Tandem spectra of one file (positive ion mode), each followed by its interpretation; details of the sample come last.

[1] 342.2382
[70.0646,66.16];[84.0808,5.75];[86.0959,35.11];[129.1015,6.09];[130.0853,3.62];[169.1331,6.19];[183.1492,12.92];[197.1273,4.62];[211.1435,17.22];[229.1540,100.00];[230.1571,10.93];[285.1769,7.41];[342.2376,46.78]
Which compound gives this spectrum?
Neutral formula C17H31N3O4 ([M+H]+); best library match diprotin A, SMILES CCC(C)C(N)C(=O)N1CCCC1C(=O)NC(C(=O)O)C(C)CC. A positional isomer or stereoisomer could give the same spectrum. Class: Organic acids and derivatives / Carboxylic acids and derivatives. Retention time: 1.7 min.
Fragment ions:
  342.2376 = C17H32N3O4+ precursor
  229.1540 = C11H21N2O3+ (C6H11NO lost)
  129.1015 = C6H13N2O+
  86.0959 = C5H12N+
  84.0808 = C5H10N+
  70.0646 = C4H8N+

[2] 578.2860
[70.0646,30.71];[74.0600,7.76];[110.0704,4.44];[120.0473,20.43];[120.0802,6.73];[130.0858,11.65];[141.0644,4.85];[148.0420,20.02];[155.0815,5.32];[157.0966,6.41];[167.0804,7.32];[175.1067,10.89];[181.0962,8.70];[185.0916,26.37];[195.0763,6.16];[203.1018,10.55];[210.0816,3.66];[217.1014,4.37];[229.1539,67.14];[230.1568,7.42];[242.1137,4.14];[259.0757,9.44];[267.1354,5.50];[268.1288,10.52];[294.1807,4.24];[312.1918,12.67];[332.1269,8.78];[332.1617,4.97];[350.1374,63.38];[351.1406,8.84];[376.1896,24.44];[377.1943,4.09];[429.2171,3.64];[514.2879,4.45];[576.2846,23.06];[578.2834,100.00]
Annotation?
Likely formula C24H43N5O9S ([M+H]+, ion C24H44N5O9S+). Class: Polypeptides. (p = 0.94). Retention time: 1.7 min.
Fragment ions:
  578.2834 = C24H44N5O9S+ precursor
  429.2171 = C19H33N4O5S+ (C5H11NO4 lost)
  376.1896 = C16H30N3O5S+
  350.1374 = C13H24N3O6S+
  332.1617 = C14H26N3O4S+
  332.1269 = C13H22N3O5S+
  312.1918 = C15H26N3O4+
  294.1807 = C15H24N3O3+
  268.1288 = C12H18N3O4+
  242.1137 = C10H16N3O4+
  229.1539 = C11H21N2O3+
  203.1018 = C8H15N2O4+
  195.0763 = C9H11N2O3+
  185.0916 = C8H13N2O3+
  181.0962 = C9H13N2O2+
  175.1067 = C7H15N2O3+
  167.0804 = C8H11N2O2+
  157.0966 = C7H13N2O2+
  155.0815 = C7H11N2O2+
  148.0420 = C5H10NO2S+
  130.0858 = C6H12NO2+
  120.0473 = C4H10NOS+
  110.0704 = C5H8N3+
  74.0600 = C3H8NO+
  70.0646 = C4H8N+

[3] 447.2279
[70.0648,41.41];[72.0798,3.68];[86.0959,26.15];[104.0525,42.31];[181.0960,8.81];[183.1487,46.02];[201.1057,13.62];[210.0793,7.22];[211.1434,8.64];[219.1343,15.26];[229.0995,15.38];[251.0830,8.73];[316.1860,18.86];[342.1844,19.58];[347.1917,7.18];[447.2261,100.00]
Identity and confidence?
Likely formula C19H34N4O6S ([M+H]+, ion C19H35N4O6S+). (p = 1.00). Retention time: 1.7 min.
Chance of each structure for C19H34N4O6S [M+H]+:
  CCC(C)C(NC(=O)C1CCCN1C(=O)C(N)CCSC)C(=O)NC(CO)C(=O)O (in silico) (0.08)
  CSCCC(N)C(=O)N1CCCC1C(=O)NC(CC(C)C)C(=O)NC(CO)C(=O)O (in silico) (0.06)
  something else (0.86)
Fragment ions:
  447.2261 = C19H35N4O6S+ precursor
  347.1917 = C14H27N4O6+ (C5H8S lost)
  342.1844 = C16H28N3O3S+ (C3H7NO3 lost)
  316.1860 = C14H26N3O5+ (C5H9NOS lost)
  219.1343 = C9H19N2O4+
  210.0793 = C7H16NO4S+
  201.1057 = C9H17N2OS+
  181.0960 = C9H13N2O2+
  104.0525 = C4H10NS+
  86.0959 = C5H12N+
  72.0798 = C4H10N+
  70.0648 = C4H8N+

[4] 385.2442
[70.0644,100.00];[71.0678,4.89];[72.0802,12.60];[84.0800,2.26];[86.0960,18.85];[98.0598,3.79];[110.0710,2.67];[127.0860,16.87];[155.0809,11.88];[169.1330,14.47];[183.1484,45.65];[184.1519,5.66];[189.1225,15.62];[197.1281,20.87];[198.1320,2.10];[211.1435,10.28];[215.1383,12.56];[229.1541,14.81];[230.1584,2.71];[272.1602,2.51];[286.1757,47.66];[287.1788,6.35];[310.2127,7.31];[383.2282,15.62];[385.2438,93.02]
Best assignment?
Likely formula C18H32N4O5 ([M+H]+, ion C18H33N4O5+). Class: Polypeptides. (p = 0.97). Retention time: 1.7 min.
Chance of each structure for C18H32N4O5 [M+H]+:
  CC(C)CC(NC(=O)C1CCCN1C(=O)C(N)C(C)C)C(=O)NCC(=O)O (in silico) (0.14)
  CCC(C)C(NC(=O)C1CCCN1C(=O)C(N)C(C)C)C(=O)NCC(=O)O (in silico) (0.05)
  something else (0.81)
Fragment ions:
  385.2438 = C18H33N4O5+ precursor
  310.2127 = C16H28N3O3+ (C2H5NO2 lost)
  286.1757 = C13H24N3O4+ (C5H9NO lost)
  229.1541 = C11H21N2O3+ (C7H12N2O2 lost)
  215.1383 = C10H19N2O3+ (C8H14N2O2 lost)
  197.1281 = C10H17N2O2+ (C8H16N2O3 lost)
  189.1225 = C8H17N2O3+ (C10H16N2O2 lost)
  169.1330 = C9H17N2O+
  155.0809 = C7H11N2O2+
  127.0860 = C6H11N2O+
  86.0960 = C5H12N+
  72.0802 = C4H10N+
  70.0644 = C4H8N+

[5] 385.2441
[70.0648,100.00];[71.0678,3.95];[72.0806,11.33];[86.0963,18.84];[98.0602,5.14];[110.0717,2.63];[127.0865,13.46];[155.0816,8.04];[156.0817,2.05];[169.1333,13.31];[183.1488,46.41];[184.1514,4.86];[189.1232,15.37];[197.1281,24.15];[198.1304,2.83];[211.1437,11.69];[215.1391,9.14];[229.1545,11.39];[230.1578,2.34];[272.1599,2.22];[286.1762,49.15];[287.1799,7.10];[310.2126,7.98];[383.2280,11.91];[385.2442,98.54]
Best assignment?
Likely formula C18H32N4O5 ([M+H]+, ion C18H33N4O5+). Class: Polypeptides. (p = 1.00). Retention time: 1.6 min.
Fragment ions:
  385.2442 = C18H33N4O5+ precursor
  310.2126 = C16H28N3O3+ (C2H5NO2 lost)
  286.1762 = C13H24N3O4+ (C5H9NO lost)
  229.1545 = C11H21N2O3+ (C7H12N2O2 lost)
  215.1391 = C10H19N2O3+ (C8H14N2O2 lost)
  197.1281 = C10H17N2O2+ (C8H16N2O3 lost)
  189.1232 = C8H17N2O3+ (C10H16N2O2 lost)
  169.1333 = C9H17N2O+
  155.0816 = C7H11N2O2+
  127.0865 = C6H11N2O+
  98.0602 = C5H8NO+
  86.0963 = C5H12N+
  72.0806 = C4H10N+
  70.0648 = C4H8N+

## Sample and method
Organism: Burkholderia
Acquired on: impact
Run details: strain: Burkholderia thailandensis E264; time: 48 h; medium: LB; extract: solid-phase extraction
Title: Burkholderia trimethoprim LB
Tags: Burkholderia, Trimethoprim
